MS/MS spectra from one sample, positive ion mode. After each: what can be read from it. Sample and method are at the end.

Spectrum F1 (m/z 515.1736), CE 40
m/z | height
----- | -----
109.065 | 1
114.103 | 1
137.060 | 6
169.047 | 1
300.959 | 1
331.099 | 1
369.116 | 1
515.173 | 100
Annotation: Likely formula C21H32O13 ([M+Na]+, ion C21H32NaO13+). Likely class: Organooxygen compounds. Confidence 0.98. Retention 5.2 min.
Possible structures for C21H32O13 [M+Na]+ (probability): COc1cc(OC2OC(CO)C(O)C(O)C2OC2OC(C)C(O)C(O)C2O)cc(OC)c1OC, p=0.07 | COc1cc(OC2OC(COC3OC(C)C(O)C(O)C3O)C(O)C(O)C2O)cc(OC)c1OC, p=0.06 | none of these, p=0.87
Fragment ions: m/z 515.173 precursor | m/z 369.116 C15H22NaO9+ | m/z 169.047 C6H10NaO4+ | m/z 137.060 C8H9O2+ | m/z 109.065 C7H9O+

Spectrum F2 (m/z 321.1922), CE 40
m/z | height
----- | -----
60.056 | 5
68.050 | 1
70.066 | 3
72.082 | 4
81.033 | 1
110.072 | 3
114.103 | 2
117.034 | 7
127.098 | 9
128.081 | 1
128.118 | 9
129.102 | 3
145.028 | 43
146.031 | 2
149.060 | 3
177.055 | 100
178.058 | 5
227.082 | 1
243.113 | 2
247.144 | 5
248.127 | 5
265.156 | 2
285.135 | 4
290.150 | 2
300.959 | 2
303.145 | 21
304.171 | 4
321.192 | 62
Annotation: Likely formula C16H24N4O3 ([M+H]+, ion C16H25N4O3+). Likely class: Cinnamic acids and derivatives. Confidence 0.95. Retention 5.3 min.
Possible structures for C16H24N4O3 [M+H]+ (probability): CN=C(N)NCCCCNC(=O)C=Cc1ccc(O)c(OC)c1 (in silico), p=0.20 | none of these, p=0.80
Fragment ions: m/z 321.192 precursor | m/z 247.144 C14H19N2O2+ loss of C2H6N2O | m/z 177.055 C10H9O3+ | m/z 145.028 C9H5O2+ | m/z 128.118 C6H14N3+ | m/z 127.098 C5H11N4+ | m/z 117.034 C8H5O+ | m/z 72.082 C4H10N+

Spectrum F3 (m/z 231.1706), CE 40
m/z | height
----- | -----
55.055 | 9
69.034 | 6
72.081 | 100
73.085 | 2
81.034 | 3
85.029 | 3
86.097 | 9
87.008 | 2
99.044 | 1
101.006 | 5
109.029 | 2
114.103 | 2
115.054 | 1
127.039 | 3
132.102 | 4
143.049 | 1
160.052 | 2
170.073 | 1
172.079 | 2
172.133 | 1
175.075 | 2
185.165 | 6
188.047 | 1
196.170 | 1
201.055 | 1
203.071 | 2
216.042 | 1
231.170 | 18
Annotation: Likely formula C11H22N2O3 ([M+H]+, ion C11H23N2O3+). Likely class: Carboxylic acids and derivatives. Confidence 0.97. Retention 5.3 min.
Possible structures for C11H22N2O3 [M+H]+ (probability): Valylleucine, CC(C)CC(NC(=O)C(N)C(C)C)C(=O)O, p=0.08 | ValylIsoleucine, CCC(C)C(NC(=O)C(N)C(C)C)C(=O)O, p=0.05 | none of these, p=0.87
Fragment ions: m/z 231.170 precursor | m/z 185.165 C10H21N2O+ loss of CH2O2 | m/z 132.102 C6H14NO2+ loss of C5H9NO | m/z 86.097 C5H12N+ | m/z 72.081 C4H10N+ | m/z 69.034 C4H5O+ | m/z 55.055 C4H7+

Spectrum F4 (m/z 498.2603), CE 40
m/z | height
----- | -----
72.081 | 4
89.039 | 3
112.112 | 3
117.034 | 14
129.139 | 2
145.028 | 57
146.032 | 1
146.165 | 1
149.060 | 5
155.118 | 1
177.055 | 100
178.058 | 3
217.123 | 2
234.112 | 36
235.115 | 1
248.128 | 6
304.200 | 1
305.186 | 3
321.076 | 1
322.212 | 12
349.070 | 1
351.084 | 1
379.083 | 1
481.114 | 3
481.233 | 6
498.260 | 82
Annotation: Level 3: C27H35N3O6 | [M+H]+ | Di-feruloyl-spermidine or isomer | COc1cc(C=CC(=O)NCCCCNCCCNC(=O)C=Cc2ccc(O)c(OC)c2)ccc1O. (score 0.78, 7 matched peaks). Retention 5.4 min.
Fragment ions: m/z 498.260 precursor | m/z 322.212 C17H28N3O3+ | m/z 305.186 C17H25N2O3+ | m/z 234.112 C13H16NO3+ | m/z 177.055 C10H9O3+ | m/z 146.165 C7H20N3+ | m/z 145.028 C9H5O2+

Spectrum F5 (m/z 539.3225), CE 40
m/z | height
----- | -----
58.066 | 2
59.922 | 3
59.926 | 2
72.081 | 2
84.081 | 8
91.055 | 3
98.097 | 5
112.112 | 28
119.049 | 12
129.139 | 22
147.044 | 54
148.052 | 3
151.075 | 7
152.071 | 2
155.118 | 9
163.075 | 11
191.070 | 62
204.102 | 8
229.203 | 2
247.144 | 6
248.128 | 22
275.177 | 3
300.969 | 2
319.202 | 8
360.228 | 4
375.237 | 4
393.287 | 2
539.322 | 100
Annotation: Likely formula C30H42N4O5 ([M+H]+, ion C30H43N4O5+). Confidence 0.95. Retention 5.2 min.
Possible structures for C30H42N4O5 [M+H]+ (probability): COc1ccc(C=CC(=O)N2CCCCNCCCNC(c3ccc(O)cc3)CC(=O)NCCC2)cc1OC (in silico), p=0.13 | none of these, p=0.87
Fragment ions: m/z 539.322 precursor | m/z 319.202 C18H27N2O3+ | m/z 275.177 C16H23N2O2+ | m/z 248.128 C14H18NO3+ | m/z 247.144 C14H19N2O2+ | m/z 204.102 C12H14NO2+ | m/z 191.070 C11H11O3+ | m/z 163.075 C10H11O2+ | m/z 155.118 C8H15N2O+ | m/z 151.075 C9H11O2+ | m/z 148.052 C7H6N3O+ | m/z 147.044 C9H7O2+ | m/z 129.139 C7H17N2+ | m/z 119.049 C8H7O+ | m/z 112.112 C7H14N+ | m/z 98.097 C6H12N+ | m/z 91.055 C7H7+ | m/z 84.081 C5H10N+

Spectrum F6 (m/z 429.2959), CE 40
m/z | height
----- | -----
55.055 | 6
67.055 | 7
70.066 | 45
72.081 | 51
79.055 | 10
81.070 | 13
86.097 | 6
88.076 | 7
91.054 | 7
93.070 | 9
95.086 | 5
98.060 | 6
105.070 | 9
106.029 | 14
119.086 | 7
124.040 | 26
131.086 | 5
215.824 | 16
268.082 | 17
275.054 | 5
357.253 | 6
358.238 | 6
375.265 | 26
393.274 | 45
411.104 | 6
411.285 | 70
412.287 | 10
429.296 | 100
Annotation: Tentative composition C22H41N2O6+. Confidence 0.63. Retention 5.3 min.
Fragment ions: m/z 429.296 precursor | m/z 411.285 C22H39N2O5+ loss of H2O | m/z 375.265 C22H35N2O3+ loss of 3 H2O | m/z 358.238 C22H32NO3+ loss of H9NO3 | m/z 131.086 C10H11+ | m/z 124.040 C6H6NO2+ | m/z 119.086 C9H11+ | m/z 106.029 C6H4NO+ | m/z 105.070 C8H9+ | m/z 98.060 C5H8NO+ | m/z 95.086 C7H11+ | m/z 93.070 C7H9+ | m/z 91.054 C7H7+ | m/z 88.076 C4H10NO+ | m/z 86.097 C5H12N+ | m/z 81.070 C6H9+ | m/z 79.055 C6H7+ | m/z 72.081 C4H10N+ | m/z 70.066 C4H8N+ | m/z 67.055 C5H7+ | m/z 55.055 C4H7+

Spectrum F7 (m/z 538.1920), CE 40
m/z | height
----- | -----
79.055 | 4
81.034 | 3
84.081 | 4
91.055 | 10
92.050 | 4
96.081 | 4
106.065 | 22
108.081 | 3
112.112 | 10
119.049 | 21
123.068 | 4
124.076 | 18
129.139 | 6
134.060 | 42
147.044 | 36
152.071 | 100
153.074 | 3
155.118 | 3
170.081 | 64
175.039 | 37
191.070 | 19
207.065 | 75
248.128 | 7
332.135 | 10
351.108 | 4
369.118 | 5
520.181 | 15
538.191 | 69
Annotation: The ion is C25H32NO12+. Confidence 0.99. Retention 5.3 min.
Fragment ions: m/z 538.191 precursor | m/z 520.181 C25H30NO11+ loss of H2O | m/z 369.118 C17H21O9+ | m/z 332.135 C14H22NO8+ | m/z 248.128 C14H18NO3+ | m/z 207.065 C11H11O4+ | m/z 191.070 C11H11O3+ | m/z 175.039 C10H7O3+ | m/z 170.081 C8H12NO3+ | m/z 152.071 C8H10NO2+ | m/z 147.044 C9H7O2+ | m/z 134.060 C8H8NO+ | m/z 124.076 C7H10NO+ | m/z 119.049 C8H7O+ | m/z 112.112 C7H14N+ | m/z 106.065 C7H8N+ | m/z 96.081 C6H10N+ | m/z 91.055 C7H7+

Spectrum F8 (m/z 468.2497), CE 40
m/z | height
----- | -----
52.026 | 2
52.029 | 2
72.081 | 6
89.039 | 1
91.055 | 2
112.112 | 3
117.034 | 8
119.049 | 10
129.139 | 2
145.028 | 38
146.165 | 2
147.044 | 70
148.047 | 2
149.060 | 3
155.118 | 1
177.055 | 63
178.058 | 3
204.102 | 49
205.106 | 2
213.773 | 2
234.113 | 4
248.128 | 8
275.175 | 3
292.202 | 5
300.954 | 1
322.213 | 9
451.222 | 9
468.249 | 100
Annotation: The ion is C26H34N3O5+. Confidence 1.00. Retention 5.4 min.
Fragment ions: m/z 468.249 precursor | m/z 451.222 C26H31N2O5+ loss of NH3 | m/z 322.213 C17H28N3O3+ | m/z 292.202 C16H26N3O2+ | m/z 275.175 C16H23N2O2+ | m/z 248.128 C14H18NO3+ | m/z 234.113 C13H16NO3+ | m/z 204.102 C12H14NO2+ | m/z 177.055 C10H9O3+ | m/z 149.060 C9H9O2+ | m/z 147.044 C9H7O2+ | m/z 145.028 C9H5O2+ | m/z 119.049 C8H7O+ | m/z 117.034 C8H5O+ | m/z 112.112 C7H14N+ | m/z 72.081 C4H10N+

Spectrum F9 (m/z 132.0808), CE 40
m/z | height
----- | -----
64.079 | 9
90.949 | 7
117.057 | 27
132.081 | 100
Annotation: The ion is C9H10N+. Confidence 1.00. Retention 5.2 min.
Fragment ions: m/z 132.081 precursor | m/z 117.057 C8H7N+•

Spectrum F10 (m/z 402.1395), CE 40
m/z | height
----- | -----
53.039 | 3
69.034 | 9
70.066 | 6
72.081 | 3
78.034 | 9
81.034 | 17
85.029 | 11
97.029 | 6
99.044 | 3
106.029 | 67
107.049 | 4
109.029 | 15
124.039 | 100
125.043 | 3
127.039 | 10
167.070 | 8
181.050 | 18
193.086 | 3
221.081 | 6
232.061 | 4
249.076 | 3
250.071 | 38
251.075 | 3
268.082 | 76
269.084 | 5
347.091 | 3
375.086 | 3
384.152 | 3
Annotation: Tentative composition C17H24NO10+. Confidence 0.81. Retention 5.3 min.
Fragment ions: m/z 268.082 C12H14NO6+ | m/z 250.071 C12H12NO5+ | m/z 221.081 C12H13O4+ | m/z 181.050 C9H9O4+ | m/z 167.070 C9H11O3+ | m/z 127.039 C6H7O3+ | m/z 124.039 C6H6NO2+ | m/z 109.029 C6H5O2+ | m/z 106.029 C6H4NO+ | m/z 97.029 C5H5O2+ | m/z 85.029 C4H5O2+ | m/z 81.034 C5H5O+ | m/z 78.034 C5H4N+ | m/z 70.066 C4H8N+ | m/z 69.034 C4H5O+

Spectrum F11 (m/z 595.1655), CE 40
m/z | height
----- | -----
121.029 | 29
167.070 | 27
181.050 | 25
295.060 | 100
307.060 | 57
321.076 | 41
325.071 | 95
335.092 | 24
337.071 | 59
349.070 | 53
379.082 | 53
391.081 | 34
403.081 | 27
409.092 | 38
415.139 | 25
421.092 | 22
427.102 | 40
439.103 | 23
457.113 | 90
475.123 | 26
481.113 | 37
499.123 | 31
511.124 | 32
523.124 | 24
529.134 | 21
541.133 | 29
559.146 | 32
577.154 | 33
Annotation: C27H30O15, seen as [M+H]+. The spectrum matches Vicenin 2, O=c1cc(-c2ccc(O)cc2)oc2c(C3OC(CO)C(O)C(O)C3O)c(O)c(C3OC(CO)C(O)C(O)C3O)c(O)c12 (MSI level 2). The spectrum does not separate it from 5,7-dihydroxy-3-(4-hydroxyphenyl)-6,8-bis[3,4,5-trihydroxy-6-(hydroxymethyl)oxan-2-yl]chromen-4-one (O=c1c(-c2ccc(O)cc2)coc2c(C3OC(CO)C(O)C(O)C3O)c(O)c(C3OC(CO)C(O)C(O)C3O)c(O)c12). Belongs to Phenylpropanoids and polyketides > Flavonoids. Retention 5.2 min.
Fragment ions: m/z 559.146 C27H27O13+ loss of 2 H2O | m/z 529.134 C26H25O12+ loss of CH6O3 | m/z 523.124 C27H23O11+ loss of H8O4 | m/z 511.124 C26H23O11+ loss of CH8O4 | m/z 481.113 C25H21O10+ | m/z 457.113 C23H21O10+ | m/z 427.102 C22H19O9+ | m/z 337.071 C19H13O6+ | m/z 335.092 C20H15O5+ | m/z 325.071 C18H13O6+ | m/z 321.076 C19H13O5+ | m/z 307.060 C18H11O5+ | m/z 295.060 C17H11O5+ | m/z 121.029 C7H5O2+

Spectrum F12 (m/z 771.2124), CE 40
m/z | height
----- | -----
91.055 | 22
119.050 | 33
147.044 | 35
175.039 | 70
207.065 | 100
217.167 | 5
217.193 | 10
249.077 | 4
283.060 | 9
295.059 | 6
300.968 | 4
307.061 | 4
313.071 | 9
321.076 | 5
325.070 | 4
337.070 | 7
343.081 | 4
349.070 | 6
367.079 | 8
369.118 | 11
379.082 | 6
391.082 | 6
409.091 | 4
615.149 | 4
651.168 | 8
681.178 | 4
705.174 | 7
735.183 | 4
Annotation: The ion is C37H39O18+. Likely class: Flavonoids. Confidence 0.99. Retention 5.4 min.
Fragment ions: m/z 391.082 C22H15O7+ | m/z 379.082 C21H15O7+ | m/z 369.118 C17H21O9+ | m/z 321.076 C19H13O5+ | m/z 313.071 C17H13O6+ | m/z 307.061 C18H11O5+ | m/z 300.968 C6H5O14+ | m/z 283.060 C16H11O5+ | m/z 207.065 C11H11O4+ | m/z 175.039 C10H7O3+ | m/z 147.044 C9H7O2+ | m/z 119.050 C8H7O+ | m/z 91.055 C7H7+

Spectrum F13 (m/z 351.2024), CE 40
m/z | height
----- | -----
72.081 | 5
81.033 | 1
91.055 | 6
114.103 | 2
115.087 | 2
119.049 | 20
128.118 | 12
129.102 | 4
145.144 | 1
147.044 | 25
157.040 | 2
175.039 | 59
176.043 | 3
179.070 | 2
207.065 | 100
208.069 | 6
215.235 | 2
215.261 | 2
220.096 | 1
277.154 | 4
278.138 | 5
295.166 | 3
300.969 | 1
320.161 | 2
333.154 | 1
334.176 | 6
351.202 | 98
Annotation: Likely formula C17H26N4O4 ([M+H]+, ion C17H27N4O4+). Likely class: Cinnamic acids and derivatives. Confidence 0.83. Retention 5.2 min.
Possible structures for C17H26N4O4 [M+H]+ (probability): CNC(=N)NCCCCNC(=O)C=Cc1cc(OC)c(O)c(OC)c1 (in silico), p=0.11 | none of these, p=0.89
Fragment ions: m/z 351.202 precursor | m/z 207.065 C11H11O4+ | m/z 175.039 C10H7O3+ | m/z 147.044 C9H7O2+ | m/z 128.118 C6H14N3+ | m/z 119.049 C8H7O+ | m/z 91.055 C7H7+ | m/z 72.081 C4H10N+

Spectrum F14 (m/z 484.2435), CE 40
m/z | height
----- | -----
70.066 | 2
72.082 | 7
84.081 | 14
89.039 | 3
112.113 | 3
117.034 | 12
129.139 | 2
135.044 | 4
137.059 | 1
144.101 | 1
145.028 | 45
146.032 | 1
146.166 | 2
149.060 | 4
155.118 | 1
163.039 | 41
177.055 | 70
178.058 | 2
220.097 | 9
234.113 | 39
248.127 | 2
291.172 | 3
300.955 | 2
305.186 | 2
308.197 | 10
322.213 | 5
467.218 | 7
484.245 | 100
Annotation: The ion is C26H34N3O6+. Confidence 1.00. Retention 5.3 min.
Fragment ions: m/z 484.245 precursor | m/z 467.218 C26H31N2O6+ loss of NH3 | m/z 322.213 C17H28N3O3+ | m/z 308.197 C16H26N3O3+ | m/z 234.113 C13H16NO3+ | m/z 220.097 C12H14NO3+ | m/z 177.055 C10H9O3+ | m/z 163.039 C9H7O3+ | m/z 149.060 C9H9O2+ | m/z 145.028 C9H5O2+ | m/z 135.044 C8H7O2+ | m/z 117.034 C8H5O+ | m/z 112.113 C7H14N+ | m/z 89.039 C7H5+ | m/z 84.081 C5H10N+ | m/z 72.082 C4H10N+

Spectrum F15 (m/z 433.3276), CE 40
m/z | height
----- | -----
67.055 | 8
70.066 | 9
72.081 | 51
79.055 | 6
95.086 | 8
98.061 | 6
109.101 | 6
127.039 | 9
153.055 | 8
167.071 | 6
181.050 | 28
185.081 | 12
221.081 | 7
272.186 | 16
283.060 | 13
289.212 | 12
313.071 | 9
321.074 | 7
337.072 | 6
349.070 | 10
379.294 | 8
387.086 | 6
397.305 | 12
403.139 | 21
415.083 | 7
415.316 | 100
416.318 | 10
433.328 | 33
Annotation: Best formula C22H44N2O6 as [M+H]+; not identified further. Retention 5.3 min.
Fragment ions: m/z 433.328 precursor | m/z 415.316 C22H43N2O5+ loss of H2O | m/z 272.186 C14H26NO4+ | m/z 221.081 C12H13O4+ | m/z 185.081 C9H13O4+ | m/z 181.050 C9H9O4+ | m/z 167.071 C9H11O3+ | m/z 153.055 C8H9O3+ | m/z 127.039 C6H7O3+ | m/z 109.101 C8H13+ | m/z 98.061 C5H8NO+ | m/z 95.086 C7H11+ | m/z 79.055 C6H7+ | m/z 72.081 C4H10N+ | m/z 70.066 C4H8N+ | m/z 67.055 C5H7+

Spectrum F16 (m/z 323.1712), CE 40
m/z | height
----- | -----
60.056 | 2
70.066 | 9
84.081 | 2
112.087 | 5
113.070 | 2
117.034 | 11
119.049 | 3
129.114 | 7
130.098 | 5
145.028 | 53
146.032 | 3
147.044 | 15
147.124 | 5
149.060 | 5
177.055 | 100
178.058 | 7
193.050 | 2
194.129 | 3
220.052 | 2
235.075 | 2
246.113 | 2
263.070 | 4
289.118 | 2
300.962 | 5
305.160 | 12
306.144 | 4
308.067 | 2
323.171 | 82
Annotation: Likely formula C15H22N4O4 ([M+H]+, ion C15H23N4O4+). Likely class: Cinnamic acids and derivatives. Confidence 0.94. Retention 5.3 min.
Possible structures for C15H22N4O4 [M+H]+ (probability): COc1cc(C=CC(=O)NCCC(O)CNC(=N)N)ccc1O (in silico), p=0.11 | COc1cc(C=CC(=O)NCC(O)CCNC(=N)N)ccc1O (in silico), p=0.03 | none of these, p=0.86
Fragment ions: m/z 323.171 precursor | m/z 177.055 C10H9O3+ | m/z 149.060 C9H9O2+ | m/z 147.124 C5H15N4O+ | m/z 147.044 C9H7O2+ | m/z 145.028 C9H5O2+ | m/z 130.098 C5H12N3O+ | m/z 129.114 C5H13N4+ | m/z 117.034 C8H5O+ | m/z 112.087 C5H10N3+ | m/z 70.066 C4H8N+

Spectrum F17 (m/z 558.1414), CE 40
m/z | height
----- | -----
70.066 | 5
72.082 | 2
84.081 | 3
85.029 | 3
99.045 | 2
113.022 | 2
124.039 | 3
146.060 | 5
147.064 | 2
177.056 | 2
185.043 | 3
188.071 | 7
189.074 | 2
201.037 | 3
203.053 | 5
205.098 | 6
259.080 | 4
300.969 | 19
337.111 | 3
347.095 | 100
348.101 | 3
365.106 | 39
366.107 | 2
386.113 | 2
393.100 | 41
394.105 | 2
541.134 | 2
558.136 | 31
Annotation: Likely formula C21H29NO15 ([M+Na]+, ion C21H29NNaO15+). Confidence 0.93. Retention 5.3 min.
Possible structures for C21H29NO15 [M+Na]+ (probability): COc1ccc2c(c1)OC(OC1OC(COC3OC(CO)C(O)C(O)C3O)C(O)C(O)C1O)C(=O)N2O (in silico), p=0.07 | COc1ccc2c(c1)OC(OC1OC(CO)C(OC3OC(CO)C(O)C(O)C3O)C(O)C1O)C(=O)N2O (in silico), p=0.05 | none of these, p=0.88
Fragment ions: m/z 393.100 C13H22NaO12+ | m/z 365.106 C12H22NaO11+ | m/z 347.095 C12H20NaO10+ | m/z 300.969 C6H5O14+ | m/z 203.053 C6H12NaO6+ | m/z 188.071 C11H10NO2+ | m/z 146.060 C9H8NO+ | m/z 70.066 C4H8N+

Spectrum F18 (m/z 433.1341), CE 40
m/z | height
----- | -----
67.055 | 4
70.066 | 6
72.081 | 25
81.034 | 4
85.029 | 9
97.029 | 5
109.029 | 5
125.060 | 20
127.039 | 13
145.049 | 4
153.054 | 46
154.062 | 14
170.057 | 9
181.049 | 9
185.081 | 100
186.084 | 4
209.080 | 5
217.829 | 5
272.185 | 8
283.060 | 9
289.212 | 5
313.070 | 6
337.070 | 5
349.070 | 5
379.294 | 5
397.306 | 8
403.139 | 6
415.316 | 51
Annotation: Likely formula C18H24O12 ([M+H]+, ion C18H25O12+). Confidence 0.94. Retention 5.3 min.
Fragment ions: m/z 313.070 C17H13O6+ | m/z 283.060 C16H11O5+ | m/z 185.081 C9H13O4+ | m/z 181.049 C9H9O4+ | m/z 154.062 C8H10O3+• | m/z 153.054 C8H9O3+ | m/z 145.049 C6H9O4+ | m/z 127.039 C6H7O3+ | m/z 125.060 C7H9O2+ | m/z 109.029 C6H5O2+ | m/z 97.029 C5H5O2+ | m/z 85.029 C4H5O2+ | m/z 81.034 C5H5O+ | m/z 67.055 C5H7+

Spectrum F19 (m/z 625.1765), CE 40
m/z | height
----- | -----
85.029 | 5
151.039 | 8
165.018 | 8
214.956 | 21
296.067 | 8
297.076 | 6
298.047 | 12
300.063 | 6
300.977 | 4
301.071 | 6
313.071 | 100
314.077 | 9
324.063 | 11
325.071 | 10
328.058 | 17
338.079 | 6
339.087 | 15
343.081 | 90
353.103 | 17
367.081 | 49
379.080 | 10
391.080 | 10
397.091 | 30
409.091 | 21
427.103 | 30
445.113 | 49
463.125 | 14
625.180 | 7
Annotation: The ion is C28H33O16+. Likely class: Flavonoids. Confidence 1.00. Retention 5.3 min.
Fragment ions: m/z 625.180 precursor | m/z 463.125 C22H23O11+ | m/z 445.113 C22H21O10+ | m/z 427.103 C22H19O9+ | m/z 397.091 C21H17O8+ | m/z 367.081 C20H15O7+ | m/z 353.103 C20H17O6+ | m/z 343.081 C18H15O7+ | m/z 339.087 C19H15O6+ | m/z 328.058 C17H12O7+• | m/z 325.071 C18H13O6+ | m/z 324.063 C18H12O6+• | m/z 313.071 C17H13O6+ | m/z 301.071 C16H13O6+ | m/z 298.047 C16H10O6+• | m/z 297.076 C17H13O5+ | m/z 165.018 C8H5O4+ | m/z 151.039 C8H7O3+ | m/z 85.029 C4H5O2+

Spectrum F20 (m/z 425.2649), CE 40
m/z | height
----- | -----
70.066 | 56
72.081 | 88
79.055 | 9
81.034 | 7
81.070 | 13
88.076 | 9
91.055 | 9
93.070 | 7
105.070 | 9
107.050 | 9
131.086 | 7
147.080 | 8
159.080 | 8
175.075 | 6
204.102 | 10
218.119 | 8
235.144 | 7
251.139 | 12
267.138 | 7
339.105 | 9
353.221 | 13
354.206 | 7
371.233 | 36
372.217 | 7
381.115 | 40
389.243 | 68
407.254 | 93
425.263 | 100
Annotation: Likely formula C22H36N2O6 ([M+H]+, ion C22H37N2O6+). Confidence 0.91. Retention 5.3 min.
Fragment ions: m/z 425.263 precursor | m/z 407.254 C22H35N2O5+ loss of H2O | m/z 389.243 C22H33N2O4+ loss of 2 H2O | m/z 372.217 C22H30NO4+ loss of 2 H2O + NH3 | m/z 371.233 C22H31N2O3+ loss of 3 H2O | m/z 354.206 C22H28NO3+ loss of H9NO3 | m/z 353.221 C19H31NO5+• | m/z 235.144 C13H19N2O2+ | m/z 218.119 C13H16NO2+ | m/z 204.102 C12H14NO2+ | m/z 175.075 C11H11O2+ | m/z 159.080 C11H11O+ | m/z 147.080 C10H11O+ | m/z 131.086 C10H11+ | m/z 107.050 C7H7O+ | m/z 105.070 C8H9+ | m/z 93.070 C7H9+ | m/z 91.055 C7H7+ | m/z 88.076 C4H10NO+ | m/z 81.070 C6H9+ | m/z 81.034 C5H5O+ | m/z 79.055 C6H7+ | m/z 72.081 C4H10N+ | m/z 70.066 C4H8N+

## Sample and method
Sample origin: Triticum aestivum
Mass spectrometer: Thermo Q Exactive HF-X Orbitrap
Sample metadata: extract: 80% methanol; material: grain; method: positive polarity, C18; strain: Zhoumai 22; cultivar: ZM22; chromatography: Reversed phase; Thermo Hypersil GOLD C18 (100 x 2.1mm, 1.9um)
Project: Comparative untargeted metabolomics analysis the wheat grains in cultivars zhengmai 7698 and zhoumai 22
